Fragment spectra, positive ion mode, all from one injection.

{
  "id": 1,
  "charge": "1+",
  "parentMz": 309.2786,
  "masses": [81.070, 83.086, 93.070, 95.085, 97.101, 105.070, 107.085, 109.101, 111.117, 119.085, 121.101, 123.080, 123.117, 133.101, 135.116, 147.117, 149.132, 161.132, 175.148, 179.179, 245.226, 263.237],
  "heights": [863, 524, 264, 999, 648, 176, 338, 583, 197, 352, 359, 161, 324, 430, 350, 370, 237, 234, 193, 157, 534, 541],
  "ann": ["C6H9+", "C6H11+", "C7H9+", "C7H11+", "C7H13+", "C8H9+", "C8H11+", "C8H13+", "C8H15+", "C9H11+", "", "", "C9H15+", "", "C10H15+", "C11H15+", "C11H17+", "C12H17+", "", "C13H23+", "C18H29+ (loss of C2H8O2)", "C18H31O+ (loss of C2H6O)"]
}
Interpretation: The ion is C20H37O2+. (p = 1.00). Elutes at 7.3 min.

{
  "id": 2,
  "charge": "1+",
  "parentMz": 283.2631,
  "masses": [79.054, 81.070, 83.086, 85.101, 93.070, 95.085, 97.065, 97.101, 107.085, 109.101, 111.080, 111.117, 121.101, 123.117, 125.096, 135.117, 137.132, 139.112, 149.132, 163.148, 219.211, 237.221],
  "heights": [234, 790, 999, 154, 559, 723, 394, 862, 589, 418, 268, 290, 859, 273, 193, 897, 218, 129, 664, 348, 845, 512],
  "ann": ["C6H7+", "C6H9+", "C6H11+", "C6H13+", "C7H9+", "C7H11+", "C6H9O+", "C7H13+", "C8H11+", "C8H13+", "C7H11O+", "C8H15+", "", "C9H15+", "", "C10H15+", "C10H17+", "C9H15O+", "C11H17+", "", "C16H27+ (loss of C2H8O2)", "C16H29O+ (loss of C2H6O)"]
}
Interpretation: The ion is C18H35O2+. (p = 1.00). Elutes at 7.2 min.

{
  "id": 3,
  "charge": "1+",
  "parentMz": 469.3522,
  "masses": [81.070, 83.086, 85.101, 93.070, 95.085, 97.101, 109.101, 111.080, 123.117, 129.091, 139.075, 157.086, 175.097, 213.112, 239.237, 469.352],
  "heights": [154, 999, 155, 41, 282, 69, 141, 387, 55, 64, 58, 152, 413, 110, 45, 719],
  "ann": ["C6H9+", "C6H11+", "C6H13+", "C7H9+", "C7H11+", "C7H13+", "C8H13+", "C7H11O+", "C9H15+", "C7H13O2+", "C8H11O2+", "C8H13O3+", "C8H15O4+", "C11H17O4+", "C16H31O+", "C27H49O6+ precursor"]
}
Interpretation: Best ion formula, uncertain: C27H49O6+. (p = 0.88). Elutes at 7.6 min.

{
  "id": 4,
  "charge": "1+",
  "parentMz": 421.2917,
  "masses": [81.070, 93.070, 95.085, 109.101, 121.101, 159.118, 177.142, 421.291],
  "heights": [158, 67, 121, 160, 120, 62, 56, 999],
  "ann": ["C6H9+", "C7H9+", "C7H11+", "C8H13+", "", "C12H15+", "", "C23H42NaO5+ precursor"]
}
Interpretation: Ion C23H42NaO5+, likely [M+Na]+ of C23H42O5; structure open. Another ion of the same compound would help confirm this. (p = 0.90). Elutes at 7.7 min.

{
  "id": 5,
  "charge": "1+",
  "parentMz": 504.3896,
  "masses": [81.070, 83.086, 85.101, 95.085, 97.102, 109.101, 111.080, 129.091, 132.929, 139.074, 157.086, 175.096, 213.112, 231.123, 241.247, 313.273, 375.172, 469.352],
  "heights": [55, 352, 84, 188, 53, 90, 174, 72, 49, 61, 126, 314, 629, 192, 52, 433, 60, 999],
  "ann": ["C6H9+", "C6H11+", "C6H13+", "C7H11+", "C7H13+", "C8H13+", "C7H11O+", "C7H13O2+", "", "C8H11O2+", "C8H13O3+", "C8H15O4+", "C11H17O4+", "C11H19O5+", "", "C19H37O3+", "", "C27H49O6+ (loss of H2O + NH3)"]
}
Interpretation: The ion is C27H54NO7+. (p = 1.00). Elutes at 7.6 min.

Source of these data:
MS platform: Q Exactive
Run type: blank
Title: Homechem LCMS data
MassIVE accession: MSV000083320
